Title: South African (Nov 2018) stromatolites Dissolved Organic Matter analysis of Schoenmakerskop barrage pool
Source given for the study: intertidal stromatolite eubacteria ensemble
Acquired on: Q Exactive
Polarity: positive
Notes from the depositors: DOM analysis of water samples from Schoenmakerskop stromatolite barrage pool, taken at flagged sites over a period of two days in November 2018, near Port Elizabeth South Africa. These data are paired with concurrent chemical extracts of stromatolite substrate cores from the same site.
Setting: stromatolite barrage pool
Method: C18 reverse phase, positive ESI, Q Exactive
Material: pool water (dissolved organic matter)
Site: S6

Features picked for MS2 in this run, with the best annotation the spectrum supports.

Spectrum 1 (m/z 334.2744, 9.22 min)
334.2739,999 C21H36NO2+ (precursor)
226.2166,177 C14H28NO+ (C7H8O lost)
317.1743,101
91.0543,98 C7H7+
186.1850,76 C11H24NO+ (C10H12O lost)
271.1696,68
316.1960,61
299.1638,60
107.0856,52 C8H11+
109.1012,47 C8H13+
Annotation: Ion formula C21H36NO2+; adduct and structure open.

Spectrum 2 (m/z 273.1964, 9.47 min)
144.0807,999 C10H10N+ (C7H15NO lost)
133.0647,140
121.1011,102
161.1074,82 C10H13N2+ (C7H12O lost)
95.0855,60 C7H11+ (C10H14N2O lost)
105.0699,55 C8H9+ (C9H16N2O lost)
167.1066,50
93.0699,49 C7H9+ (C10H16N2O lost)
256.1696,44 C17H22NO+ (NH3 lost)
157.1011,43 C12H13+ (C5H12N2O lost)
Annotation: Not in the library, but it fragments like tryptamine-C11:0 (CCCCCCCCCCC(=O)NCCc1c[nH]c2ccccc12) offset by -56.0626 = -C4H8. 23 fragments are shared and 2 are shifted. Formula C17H24N2O, [M+H]+. The link is tentative.

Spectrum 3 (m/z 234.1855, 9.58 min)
105.0699,999 C8H9+ (C7H15NO lost)
122.0965,839 C8H12N+ (C7H12O lost)
234.1851,706 C15H24NO+ (precursor)
95.0856,313 C7H11+ (C8H13NO lost)
206.1260,59
188.1155,46
160.0840,40
217.1220,40
151.1480,38
174.1004,34
Annotation: Ion C15H24NO+, likely [M+H]+ of C15H23NO; structure open. Likely class: Fatty Acyls.

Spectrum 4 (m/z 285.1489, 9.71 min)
149.0598,999 C9H9O2+ (C9H12O lost)
285.1489,293 C18H21O3+ (precursor)
163.0754,200 C10H11O2+ (C8H10O lost)
135.0804,197 C9H11O+ (C9H10O2 lost)
243.1380,140 C16H19O2+ (C2H2O lost)
93.0699,101 C7H9+ (C11H12O3 lost)
187.1117,92 C13H15O+ (C5H6O2 lost)
107.0855,90 C8H11+ (C10H10O3 lost)
95.0855,68 C7H11+ (C11H10O3 lost)
121.1012,67
Annotation: Ion formula C18H21O3+; adduct and structure open. May be an in-source fragment.

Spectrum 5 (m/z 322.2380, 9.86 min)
221.1537,999 C14H21O2+ (C5H11NO lost)
322.2388,893 C19H32NO3+ (precursor)
263.2370,506 C18H31O+ (CHNO2 lost)
259.2057,266 C18H27O+ (CH5NO2 lost)
305.2115,241 C19H29O3+ (NH3 lost)
95.0855,186 C7H11+
119.0855,186 C9H11+
81.0701,174 C6H9+
95.0492,165 C6H7O+
287.2006,159 C19H27O2+ (H2O + NH3 lost)
Annotation: Ion formula C19H32NO3+; adduct and structure open.

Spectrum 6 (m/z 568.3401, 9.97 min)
184.0733,999 C5H15NO4P+
127.0390,156 C6H7O3+
86.0965,115 C5H12N+
247.0811,102
109.0284,60 C6H5O2+
124.9998,59 C2H6O4P+
229.0703,54
95.0856,47 C7H11+
187.0600,44
169.0495,42 C8H9O4+
Annotation: Ion formula C30H51NO7P+; adduct and structure open. Likely class: Glycerophospholipids.

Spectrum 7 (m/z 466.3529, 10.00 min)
325.2737,999 C20H37O3+ (C7H11NO2 lost)
395.2953,477 C27H39O2+ (H9NO3 lost)
95.0855,339 C7H11+
107.0855,306 C8H11+
109.1012,282 C8H13+
81.0700,275 C6H9+
121.1011,246
119.0856,233 C9H11+
93.0699,229 C7H9+
413.3098,208
Annotation: Ion formula C27H48NO5+; adduct and structure open.

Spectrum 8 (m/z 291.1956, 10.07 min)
149.0961,999 C10H13O+ (C8H14O2 lost)
291.1958,852 C18H27O3+ (precursor)
273.1849,506 C18H25O2+ (H2O lost)
127.0753,407
109.1012,406 C8H13+ (C10H14O3 lost)
163.1117,400 C11H15O+ (C7H12O2 lost)
99.0440,371
95.0855,366 C7H11+ (C11H16O3 lost)
81.0700,345 C6H9+
121.1011,328
Annotation: Level 3: related to the [M+H]+ ion of Normethandrone, CC1(O)CCC2C3CCC4=CC(=O)CCC4C3CCC21C, with +O -CH2 (+1.9793 Da). 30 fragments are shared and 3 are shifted. That gives C18H26O3 ([M+H]+). Treat the relationship as a lead only.

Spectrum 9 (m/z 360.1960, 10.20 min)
232.0757,999 C16H10NO+ (C8H16O lost)
105.0335,133 C7H5O+
250.0862,101 C16H12NO2+ (C8H14 lost)
204.0807,88 C15H10N+ (C9H16O2 lost)
222.0914,32
111.1168,30
81.0700,13
106.0498,12
203.0727,12
95.0855,12
Annotation: Ion formula C24H26NO2+; adduct and structure open. Likely class: Benzene and substituted derivatives.
Possible structures for C24H27NO3 [M+H-H2O]+ (probability): 5-Hydroxy-Octocrylen, CCC(CCC(C)O)COC(=O)C(C#N)=C(c1ccccc1)c1ccccc1 0.30 | other 0.70

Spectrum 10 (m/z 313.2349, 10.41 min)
95.0855,999 C7H11+
253.2357,957
81.0700,677 C6H9+
109.1011,633 C8H13+
121.1012,626
107.0855,549 C8H11+
119.0856,485 C9H11+ (C7H23NaO4 lost)
93.0699,477 C7H9+
83.0857,467 C6H11+
133.1012,451
Annotation: Ion C16H34NaO4+, likely [M+Na]+ of C16H34O4; structure open. Likely class: Organooxygen compounds. Another ion of the same compound would help confirm this.

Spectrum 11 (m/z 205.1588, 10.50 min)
135.0804,999 C9H11O+ (C5H10 lost)
205.1587,342 C14H21O+ (precursor)
107.0855,281 C8H11+ (C6H10O lost)
121.1011,175
135.1165,149 C10H15+ (C4H6O lost)
149.1325,128 C11H17+ (C3H4O lost)
145.1012,69 C11H13+ (C3H8O lost)
159.1169,67 C12H15+ (C2H6O lost)
187.1481,60 C14H19+ (H2O lost)
163.1118,41 C11H15O+ (C3H6 lost)
Annotation: Ion formula C14H21O+; adduct and structure open.

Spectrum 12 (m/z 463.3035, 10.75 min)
463.3021,999 C25H44NaO6+ (precursor)
81.0700,130 C6H9+
95.0856,128 C7H11+
107.0856,105 C8H11+
93.0699,102 C7H9+
109.1013,100 C8H13+
145.1011,82 C11H13+
121.1008,81
119.0856,79 C9H11+
133.1010,78
Annotation: Ion C25H44NaO6+, likely [M+Na]+ of C25H44O6; structure open. Likely class: Benzene and substituted derivatives. Another ion of the same compound would help confirm this.

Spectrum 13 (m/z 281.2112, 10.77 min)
207.1744,999 C14H23O+ (C3H6O2 lost)
249.1850,918 C16H25O2+ (CH4O lost)
95.0856,913 C7H11+ (C10H18O3 lost)
221.1902,909 C15H25O+ (C2H4O2 lost)
109.1013,863 C8H13+ (C9H16O3 lost)
133.1012,819
81.0701,717 C6H9+
83.0493,596 C5H7O+ (C12H22O2 lost)
123.1168,559 C9H15+ (C8H14O3 lost)
161.0960,536
Annotation: Ion C17H29O3+, likely [M+H]+ of C17H28O3; structure open.
Possible structures for C17H28O3 [M+H]+ (probability): COC(=O)CCC1C(=O)CCC2C(C)(C)CCCC12C 0.07 | juvenile hormone II, CCC1(C)OC1CCC(C)=CCCC(C)=CC(=O)OC 0.03 | other 0.90

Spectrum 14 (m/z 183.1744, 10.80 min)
183.1743,999 C12H23O+ (precursor)
85.0649,307 C5H9O+ (C7H14 lost)
95.0855,238 C7H11+ (C5H12O lost)
81.0700,232 C6H9+ (C6H14O lost)
109.1012,125 C8H13+ (C4H10O lost)
85.1013,99 C6H13+ (C6H10O lost)
113.0961,77 C7H13O+ (C5H10 lost)
83.0857,47 C6H11+ (C6H12O lost)
127.1117,39 C8H15O+ (C4H8 lost)
123.1168,24 C9H15+ (C3H8O lost)
Annotation: Ion C12H23O+, likely [M+H]+ of C12H22O; structure open.
Possible structures for C12H22O [M+H]+ (probability): 2-methylundec-2-en-4-one, CCCCCCCC(=O)C=C(C)C 0.18 | 3-methylundec-2-en-4-one, CC=C(C)C(=O)CCCCCCC 0.04 | other 0.78

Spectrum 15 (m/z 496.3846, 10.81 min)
103.0390,999 C4H7O3+
89.0598,320 C4H9O2+
85.1013,268 C6H13+
297.1544,238 C12H25O8+ (C13H29N lost)
103.0754,213 C5H11O2+
147.1017,194 C7H15O3+
133.0861,186
87.0441,164 C4H7O2+
131.0704,118 C6H11O3+
479.3594,109
Annotation: Ion C25H54NO8+, likely [M+NH4]+ of C25H50O8; structure open. Likely class: Carboxylic acids and derivatives.
Possible structures for C25H50O8 [M+NH4]+ (probability): CCCCCCCCCCCCCOCCOCCOCCOCCOCCOCC(=O)O 0.28 | other 0.72

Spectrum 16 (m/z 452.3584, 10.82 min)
103.0390,999 C4H7O3+
103.0753,536 C5H11O2+
253.1283,360 C10H21O7+ (C13H29N lost)
133.0859,338
89.0598,337 C4H9O2+
207.1222,319 C9H19O5+
85.1013,314 C6H13+
235.1175,212 C10H19O6+
121.0860,208
87.0442,199 C4H7O2+
Annotation: Ion C23H50NO7+, likely [M+NH4]+ of C23H46O7; structure open.
Possible structures for C23H46O7 [M+NH4]+ (probability): CCCCCCCCCCCCCOC(=O)COCCOCCOCCOCCO 0.42 | CCCCCCCCCCCCCOCCOCCOCCOCCOCC(=O)O 0.05 | other 0.53

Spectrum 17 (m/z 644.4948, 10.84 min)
89.0598,999 C4H9O2+
133.0860,590
177.1124,203 C8H17O4+
85.1013,151 C6H13+
105.0700,100 C8H9+
117.0910,92 C6H13O2+
81.0701,89 C6H9+
87.0442,83 C4H7O2+
95.0857,70 C7H11+
107.0857,69 C8H11+
Annotation: Ion C32H70NO11+, likely [M+NH4]+ of C32H66O11; structure open. Likely class: Organooxygen compounds.
Possible structures for C32H66O11 [M+NH4]+ (probability): CCCCCCCCCCCCOCCOCCOCCOCCOCCOCCOCCOCCOCCOCCO 0.62 | CC(C)CC(C)CC(CC(C)C)OCCOCCOCCOCCOCCOCCOCCOCCOCCOCCO 0.03 | other 0.35

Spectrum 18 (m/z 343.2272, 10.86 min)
343.2272,999 C22H31O3+ (precursor)
147.1168,152 C11H15+ (C11H16O3 lost)
121.1012,149
133.1012,146
119.0856,136 C9H11+
107.0857,136 C8H11+
95.0855,134 C7H11+
199.1481,132 C15H19+ (C7H12O3 lost)
109.1013,129 C8H13+
81.0701,127 C6H9+
Annotation: Level 3: related to the [M+H-H2O]+ ion of 7-hydroxy-10-(hydroxymethyl)-4,8,11,15-tetramethylbicyclo[11.2.0]pentadeca-4,8,14-trien-6-one, CC1=CC(=O)C(O)C(C)=CC(CO)C(C)CC2C=C(C)C2CC1, with +C2H2O (+42.0106 Da). (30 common, 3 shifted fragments) Ion formula C22H31O3+. Most simply an acetyl group added, position undetermined. The link is tentative.

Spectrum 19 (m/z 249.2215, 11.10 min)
249.2217,999 C17H29O+ (precursor)
95.0857,206 C7H11+ (C10H18O lost)
123.0805,144
109.1011,136 C8H13+ (C9H16O lost)
137.0967,107 C9H13O+ (C8H16 lost)
121.1010,103
207.1740,97 C14H23O+ (C3H6 lost)
107.0853,91 C8H11+ (C9H18O lost)
133.1012,82
83.0859,75 C6H11+ (C11H18O lost)
Annotation: Ion formula C17H29O+; adduct and structure open.

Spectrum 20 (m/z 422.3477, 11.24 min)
87.0442,999 C4H7O2+
89.0598,496
117.0546,475 C5H9O3+
195.1228,287 C8H19O5+
85.1013,209 C6H13+
223.1179,169 C9H19O6+ (C13H29N lost)
133.0861,126
103.0390,120 C4H7O3+
163.0961,117 C7H15O4+
151.0966,90 C6H15O4+
Annotation: Ion C22H48NO6+, likely [M+NH4]+ of C22H44O6; structure open.
Possible structures for C22H44O6 [M+NH4]+ (probability): methyl 2-[2-[2-(2-tridecoxyethoxy)ethoxy]ethoxy]acetate, CCCCCCCCCCCCCOCCOCCOCCOCC(=O)OC 0.14 | methyl 3-[2-[2-(2-dodecoxyethoxy)ethoxy]ethoxy]propanoate, CCCCCCCCCCCCOCCOCCOCCOCCC(=O)OC 0.05 | other 0.81

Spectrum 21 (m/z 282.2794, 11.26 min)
282.2792,999 C18H36NO+ (precursor)
97.1013,433 C7H13+ (C11H23NO lost)
83.0857,302 C6H11+ (C12H25NO lost)
95.0854,295 C7H11+ (C11H25NO lost)
247.2431,274
265.2523,269 C18H33O+ (NH3 lost)
135.1168,210 C10H15+ (C8H21NO lost)
111.1168,201 C8H15+ (C10H21NO lost)
109.1015,189 C8H13+ (C10H23NO lost)
100.0756,154 C5H10NO+ (C13H26 lost)
Annotation: Ion formula C18H36NO+; adduct and structure open. Likely class: Fatty Acyls. May be an in-source fragment.

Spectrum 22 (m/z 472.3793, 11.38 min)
107.0856,999 C8H11+
95.0856,789 C7H11+
109.1012,787 C8H13+
81.0701,697 C6H9+
119.0856,690 C9H11+
147.1168,592 C11H15+
133.1013,569
93.0699,534 C7H9+
159.1170,519 C12H15+
145.1013,475 C11H13+
Annotation: Ion formula C30H50NO3+; adduct and structure open.

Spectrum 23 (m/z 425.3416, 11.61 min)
407.3311,999 C29H43O+ (H2O lost)
173.0961,486 C12H13O+
175.1116,323 C12H15O+
425.3433,269 C29H45O2+ (precursor)
95.0855,240 C7H11+
81.0701,206 C6H9+
83.0856,197 C6H11+
107.0855,188 C8H11+
109.1012,177 C8H13+
187.1118,171 C13H15O+
Annotation: Ion formula C29H45O2+; adduct and structure open. Likely class: Steroids and steroid derivatives.

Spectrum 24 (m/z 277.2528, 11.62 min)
161.1326,999 C12H17+ (C7H16O lost)
113.0961,963 C7H13O+ (C12H20 lost)
105.0699,855 C8H9+ (C11H24O lost)
119.0855,708 C9H11+ (C10H22O lost)
133.1012,359
193.1587,356 C13H21O+ (C6H12 lost)
81.0700,292 C6H9+ (C13H24O lost)
175.1481,272 C13H19+ (C6H14O lost)
245.2265,250 C18H29+ (CH4O lost)
277.2528,234 C19H33O+ (precursor)
Annotation: Ion formula C19H33O+; adduct and structure open.

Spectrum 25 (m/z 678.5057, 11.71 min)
267.1956,999 C16H27O3+
84.0809,512 C5H10N+
661.4771,478 C38H65N2O7+ (NH3 lost)
107.0856,243 C8H11+
95.0855,229 C7H11+
350.2699,212 C21H36NO3+
109.1011,207 C8H13+
175.1477,204 C13H19+
249.1853,202 C16H25O2+
81.0701,180 C6H9+
Annotation: Formula only (level 4): ion C38H68N3O7+; adduct uncertain.

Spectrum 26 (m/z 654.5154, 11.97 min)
311.2948,999 C20H39O2+
109.1015,248 C8H13+
89.0597,221
133.0858,219
81.0700,171 C6H9+
95.0857,157 C7H11+
107.0856,140 C8H11+
93.0699,137 C7H9+
383.2429,131
133.1012,128
Annotation: Ion C34H72NO10+, likely [M+NH4]+ of C34H68O10; structure open.
Possible structures for C34H68O10 [M+NH4]+ (probability): CCCCCCCCCCCCCCCCCC(=O)OCCOCCOCCOCCOCCOCCOCCOCCO 0.26 | other 0.74

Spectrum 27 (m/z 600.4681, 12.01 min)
89.0597,999 C4H9O2+
133.0858,528
85.1012,223 C6H13+
177.1126,155 C8H17O4+
87.0439,75 C4H7O2+
109.1013,71 C8H13+
257.2476,68 C16H33O2+
95.0855,67 C7H11+
117.0910,65 C6H13O2+
97.1011,64 C7H13+
Annotation: Ion formula C30H66NO10+; adduct and structure open. Likely class: Organooxygen compounds.

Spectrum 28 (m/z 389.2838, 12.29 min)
389.2835,999 C28H37O+ (precursor)
225.1271,295 C16H17O+ (C12H20 lost)
83.0857,121 C6H11+
263.1424,116 C19H19O+ (C9H18 lost)
173.0960,111 C12H13O+
85.1013,102 C6H13+
163.1479,100 C12H19+
95.0857,100 C7H11+
223.1112,89 C16H15O+ (C12H22 lost)
227.1423,86 C16H19O+ (C12H18 lost)
Annotation: Ion formula probably C28H37O+. Another ion of the same compound would help confirm this.

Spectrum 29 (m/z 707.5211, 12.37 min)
281.2111,999 C17H29O3+
427.3163,765 C23H43N2O5+
263.2005,734 C17H27O2+
84.0808,406 C5H10N+
707.5186,376 C40H71N2O8+ (precursor)
153.0909,286 C9H13O2+
409.3054,253 C23H41N2O4+
123.1167,230 C9H15+
95.0854,210 C7H11+
689.5093,185 C40H69N2O7+ (H2O lost)
Annotation: Ion C40H71N2O8+, likely [M+H]+ of C40H70N2O8; structure open.

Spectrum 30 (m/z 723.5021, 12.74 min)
723.4985,999 C39H72NaO10+ (precursor)
691.4755,879 C38H68NaO9+ (CH4O lost)
211.0938,110 C9H16NaO4+
109.1011,94 C8H13+
505.3489,78 C28H50NaO6+
435.2349,75 C22H36NaO7+
535.3937,64
503.3700,53 C29H52NaO5+
227.1279,51 C12H19O4+
481.3889,44 C29H53O5+
Annotation: Ion C39H72NaO10+, likely [M+Na]+ of C39H72O10; structure open. Likely class: Glycerolipids.
